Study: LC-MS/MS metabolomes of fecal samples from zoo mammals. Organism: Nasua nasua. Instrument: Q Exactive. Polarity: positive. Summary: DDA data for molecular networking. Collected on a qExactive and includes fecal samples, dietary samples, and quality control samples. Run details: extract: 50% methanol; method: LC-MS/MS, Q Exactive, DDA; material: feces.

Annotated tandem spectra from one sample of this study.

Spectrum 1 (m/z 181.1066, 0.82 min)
LARGE (> 20 %) at m/z 57.0338 [C3H5O+], 59.0495 [C3H7O+], 71.0492 [C4H7O+], 75.0441 [C3H7O2+], 89.0597 [C4H9O2+], 136.0756, 140.0414.
MEDIUM (5–20 %) at m/z 83.0491 [C5H7O+], 87.0441 [C4H7O2+], 93.0546 [C3H9O3+], 107.0701 [C4H11O3+], 121.1011, 123.0441, 131.0704 [C6H11O3+], 139.9237, 149.0463, 163.1117, 165.0547.
What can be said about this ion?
C7H17O5+; most likely C7H16O5 as [M+H]+. No structure assigned.
Structure candidates for C7H16O5 [M+H]+, most likely first: 3-(2-hydroxy-3-methoxypropoxy)propane-1,2-diol, COCC(O)COCC(O)CO (12%); 3-[(2S)-3-hydroxy-2-methoxypropoxy]propane-1,2-diol, COC(CO)COCC(O)CO (8%); COCC(CO)OC(CO)CO (in silico) (3%); not listed (77%)

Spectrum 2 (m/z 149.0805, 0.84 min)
LARGE (> 20 %) at m/z 57.0338 [C3H5O+], 75.0440 [C3H7O2+], 87.0440 [C4H7O2+], 112.0280, 131.0703 [C6H11O3+], 149.0809 [precursor].
MEDIUM (5–20 %) at m/z 59.0494 [C3H7O+], 74.0059, 83.0492 [C5H7O+], 84.0444, 101.0597 [C5H9O2+], 103.0227, 112.9909, 120.0114, 121.0335, 131.0016.
SMALL (≤ 5 %) at m/z 102.0006, 119.0702 [C5H11O3+].
Annotation?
Ion formula C6H13O4+; adduct and structure open.

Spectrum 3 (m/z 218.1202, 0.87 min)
LARGE (> 20 %) at m/z 81.0005 [CH5O2S+], 93.0699 [C7H9+], 138.1276 [C9H16N+], 149.0121, 218.1209 [precursor].
MEDIUM (5–20 %) at m/z 79.0542 [C6H7+], 82.0651 [C5H8N+], 95.0854 [C7H11+], 96.0806 [C6H10N+], 121.1012 [C9H13+], 131.0016, 167.0221, 177.0070.
SMALL (≤ 5 %) at m/z 62.9903 [CH3OS+], 72.0809, 81.0699 [C6H9+], 155.0704, 195.0171.
Identity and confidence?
C10H20NO2S+; most likely C10H19NO2S as [M+H]+. No structure assigned.
Structure candidates for C10H19NO2S [M+H]+, most likely first: 9-methylsulfonylnonanenitrile, CS(=O)(=O)CCCCCCCCC#N (46%); not listed (54%)

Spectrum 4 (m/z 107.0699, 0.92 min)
LARGE (> 20 %) at m/z 57.0338 [C3H5O+], 59.0494 [C3H7O+], 71.0492 [C4H7O+], 79.0543, 84.0150.
MEDIUM (5–20 %) at m/z 56.9651, 60.0446, 70.0651, 75.0097, 75.0441 [C3H7O2+], 76.0263, 88.0756, 89.0597 [C4H9O2+], 91.0543, 93.0202, 95.0341, 105.0699.
SMALL (≤ 5 %) at m/z 95.0490.
What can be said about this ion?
C4H11O3+; most likely C4H10O3 as [M+H]+. No structure assigned.
Structure candidates for C4H10O3 [M+H]+, most likely first: 1-Deoxy-threitol, CC(O)C(O)CO (44%); 1,2,4-Butanetriol, OCCC(O)CO (7%); 2-(hydroxymethyl)propane-1,3-diol, OCC(CO)CO (3%); not listed (46%)

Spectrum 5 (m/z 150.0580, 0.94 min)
LARGE (> 20 %) at m/z 56.0498 [C3H6N+], 102.0549 [C4H8NO2+], 104.0528 [C4H10NS+], 133.0317 [C5H9O2S+].
MEDIUM (5–20 %) at m/z 57.0338, 61.0109 [C2H5S+], 74.0600 [C3H8NO+], 75.0441, 87.0263 [C4H7S+], 87.0439, 150.0582 [precursor].
SMALL (≤ 5 %) at m/z 74.0237 [C2H4NO2+], 112.0281, 131.0703.
What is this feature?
Methionine, C5H11NO2S, [M+H]+, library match (level 2). SMILES CSCCC(N)C(=O)O

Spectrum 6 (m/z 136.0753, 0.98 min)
LARGE (> 20 %) at m/z 91.0542 [C7H7+], 119.0491 [C8H7O+], 136.0757 [precursor].
MEDIUM (5–20 %) at m/z 118.0652 [C8H8N+].
SMALL (≤ 5 %) at m/z 72.9371, 107.0493 [C7H7O+], 109.0647, 112.0280, 113.9638.
Which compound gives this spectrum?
Ion formula C8H10NO+; adduct and structure open. Possibly formed in the source.

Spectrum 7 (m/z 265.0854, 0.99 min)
LARGE (> 20 %) at m/z 209.0600 [C14H9O2+], 235.0759 [C16H11O2+], 247.0759 [C17H11O2+], 265.0858 [precursor].
MEDIUM (5–20 %) at m/z 135.0230, 173.0388, 191.0492, 219.0544, 237.0648.
SMALL (≤ 5 %) at m/z 95.0855, 121.1011, 149.0119, 153.0338, 163.0277, 164.9842, 190.9901, 217.0652, 229.0650 [C17H9O+].
Which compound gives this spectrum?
Precursor ion composition C17H13O3+; no structure assigned.

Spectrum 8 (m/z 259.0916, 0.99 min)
LARGE (> 20 %) at m/z 131.0814 [C5H11N2O2+], 149.0121, 171.0764 [C7H11N2O3+], 173.0921 [C7H13N2O3+], 184.9887, 199.0711 [C8H11N2O4+], 217.0818 [C8H13N2O5+], 223.0487.
MEDIUM (5–20 %) at m/z 127.0865 [C6H11N2O+], 131.0016, 155.0813 [C7H11N2O2+], 166.9779, 167.0225, 213.0866 [C9H13N2O4+], 241.0810 [C10H13N2O5+].
SMALL (≤ 5 %) at m/z 85.0761, 185.1537, 231.0006.
What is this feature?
C10H15N2O6+; most likely C10H14N2O6 as [M+H]+. No structure assigned.

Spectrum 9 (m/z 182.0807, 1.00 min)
LARGE (> 20 %) at m/z 123.0440 [C7H7O2+], 136.0757 [C8H10NO+], 165.0546 [C9H9O3+].
MEDIUM (5–20 %) at m/z 57.0338, 75.0440, 119.0491 [C8H7O+], 140.0411, 147.0439 [C9H7O2+], 182.0811 [precursor].
SMALL (≤ 5 %) at m/z 59.0494, 71.0492, 89.0596, 91.0543 [C7H7+], 149.0464.
What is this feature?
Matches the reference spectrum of Tyrosine. Formula C9H11NO3, ion [M+H]+, structure NC(Cc1ccc(O)cc1)C(=O)O. No standard was run, so an isomer is possible.

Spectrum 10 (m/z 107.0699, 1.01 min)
LARGE (> 20 %) at m/z 57.0338 [C3H5O+], 59.0494 [C3H7O+], 71.0492 [C4H7O+].
MEDIUM (5–20 %) at m/z 56.9651, 79.0542, 84.0149, 89.0596 [C4H9O2+].
SMALL (≤ 5 %) at m/z 60.0447, 70.0652, 75.0097, 75.0439, 88.0757, 91.0542, 93.0203.
Annotation?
C4H11O3+; most likely C4H10O3 as [M+H]+. No structure assigned. Class: Organooxygen compounds.
Structure candidates for C4H10O3 [M+H]+, most likely first: 1-Deoxy-threitol, CC(O)C(O)CO (44%); 1,2,4-Butanetriol, OCCC(O)CO (7%); 2-(hydroxymethyl)propane-1,3-diol, OCC(CO)CO (3%); not listed (46%)

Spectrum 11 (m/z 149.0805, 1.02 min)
LARGE (> 20 %) at m/z 57.0338 [C3H5O+], 75.0441 [C3H7O2+], 87.0440 [C4H7O2+], 131.0703 [C6H11O3+], 149.0809 [precursor].
MEDIUM (5–20 %) at m/z 59.0494 [C3H7O+], 83.0492 [C5H7O+], 101.0597 [C5H9O2+], 112.0281, 131.0011.
SMALL (≤ 5 %) at m/z 84.0443, 111.0469, 112.9911, 121.0332, 130.9666.
Which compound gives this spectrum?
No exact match. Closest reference: Ethylene glycol diglycidyl ether, C(COCC1CO1)OCC1CO1 ([M+H]+ 175.0965), shifted by -26.0157 (-C2H2). Ion C6H13O4+, neutral C6H12O4. The formula is firmer than the structure.

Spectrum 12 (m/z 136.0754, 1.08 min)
LARGE (> 20 %) at m/z 72.9371, 91.0542 [C7H7+], 113.9636, 119.0491 [C8H7O+], 136.0755 [precursor].
MEDIUM (5–20 %) at m/z 84.0150, 90.9477, 93.0699 [C7H9+], 107.0491 [C7H7O+], 107.0855, 109.0647 [C7H9O+], 112.0281, 116.9635, 118.0649 [C8H8N+], 123.0229, 131.9740.
SMALL (≤ 5 %) at m/z 57.0338 [C3H5O+], 75.0442.
Best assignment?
Ion formula C8H10NO+; adduct and structure open.

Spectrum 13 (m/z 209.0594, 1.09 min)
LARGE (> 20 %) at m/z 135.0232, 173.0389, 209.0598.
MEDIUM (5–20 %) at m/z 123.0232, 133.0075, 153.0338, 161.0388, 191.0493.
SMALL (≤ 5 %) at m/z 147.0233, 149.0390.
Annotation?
Level 4: C14H9O2+.

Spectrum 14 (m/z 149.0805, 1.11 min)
LARGE (> 20 %) at m/z 57.0338 [C3H5O+], 75.0441 [C3H7O2+], 87.0440 [C4H7O2+], 131.0702 [C6H11O3+], 149.0809 [precursor].
MEDIUM (5–20 %) at m/z 59.0494 [C3H7O+], 83.0491 [C5H7O+], 101.0597 [C5H9O2+], 112.0282, 112.9909, 131.0017.
SMALL (≤ 5 %) at m/z 55.0546 [C4H7+], 56.9652, 84.0444, 121.0335, 131.9300.
Annotation?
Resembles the [M+H]+ spectrum of Ethylene glycol diglycidyl ether (C(COCC1CO1)OCC1CO1, m/z 175.0965); the precursor differs by -C2H2. Formula C6H12O4, [M+H]+. The formula is firmer than the structure.

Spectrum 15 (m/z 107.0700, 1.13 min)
LARGE (> 20 %) at m/z 57.0338 [C3H5O+], 59.0494 [C3H7O+], 71.0492 [C4H7O+].
MEDIUM (5–20 %) at m/z 56.9650, 60.0446, 70.0651, 75.0097, 79.0541, 84.0150, 88.0756, 89.0596 [C4H9O2+], 93.0202.
SMALL (≤ 5 %) at m/z 91.0542, 95.0490.
What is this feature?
C4H11O3+; most likely C4H10O3 as [M+H]+. No structure assigned. Class: Organooxygen compounds.
Structure candidates for C4H10O3 [M+H]+, most likely first: 1-Deoxy-threitol, CC(O)C(O)CO (44%); 1,2,4-Butanetriol, OCCC(O)CO (7%); 2-(hydroxymethyl)propane-1,3-diol, OCC(CO)CO (3%); not listed (46%)

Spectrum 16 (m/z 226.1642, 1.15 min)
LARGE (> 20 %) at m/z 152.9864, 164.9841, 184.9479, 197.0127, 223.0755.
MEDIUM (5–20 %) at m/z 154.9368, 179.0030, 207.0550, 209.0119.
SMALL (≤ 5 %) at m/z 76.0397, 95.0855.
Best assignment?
No annotation.

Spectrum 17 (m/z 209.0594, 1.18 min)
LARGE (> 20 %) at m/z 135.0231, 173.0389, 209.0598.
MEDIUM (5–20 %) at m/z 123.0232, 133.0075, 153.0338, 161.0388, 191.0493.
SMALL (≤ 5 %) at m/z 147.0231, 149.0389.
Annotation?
Precursor ion composition C14H9O2+; no structure assigned.

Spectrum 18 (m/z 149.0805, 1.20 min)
LARGE (> 20 %) at m/z 57.0338 [C3H5O+], 75.0441 [C3H7O2+], 87.0441 [C4H7O2+], 131.0703 [C6H11O3+], 149.0809 [precursor].
MEDIUM (5–20 %) at m/z 59.0494 [C3H7O+], 83.0491 [C5H7O+], 101.0597 [C5H9O2+], 112.0280, 131.0016.
SMALL (≤ 5 %) at m/z 56.9652, 111.0473, 112.9910, 119.0708 [C5H11O3+], 121.0343, 130.9667, 131.9296, 133.0319.
Identity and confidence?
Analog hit: Ethylene glycol diglycidyl ether | C(COCC1CO1)OCC1CO1 | [M+H]+ | delta -26.0157 | -C2H2. That gives C6H12O4 ([M+H]+). The scaffold is a hypothesis.

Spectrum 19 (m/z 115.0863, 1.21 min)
LARGE (> 20 %) at m/z 58.0654 [C3H8N+], 115.0866 [precursor].
MEDIUM (5–20 %) at m/z 87.0553 [C3H7N2O+], 87.0917 [C4H11N2+].
SMALL (≤ 5 %) at m/z 56.0498 [C3H6N+], 56.9651, 57.0338 [C3H5O+], 60.0447 [C2H6NO+], 69.0700, 70.0652, 72.9370, 74.0600 [C3H8NO+].
Identity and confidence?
C5H11N2O+; most likely C5H10N2O as [M+H]+. No structure assigned.
Structure candidates for C5H10N2O [M+H]+, most likely first: 1,3-Dimethyl-2-imidazolidinone, CN1CCN(C)C1=O (39%); 1-methylpiperazin-2-one, CN1CCNCC1=O (4%); not listed (57%)

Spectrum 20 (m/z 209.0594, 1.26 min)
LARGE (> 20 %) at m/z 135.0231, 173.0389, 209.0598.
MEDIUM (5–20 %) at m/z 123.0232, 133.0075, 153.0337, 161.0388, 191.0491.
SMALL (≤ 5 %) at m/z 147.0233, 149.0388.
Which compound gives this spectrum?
The ion is best explained as C14H9O2+.
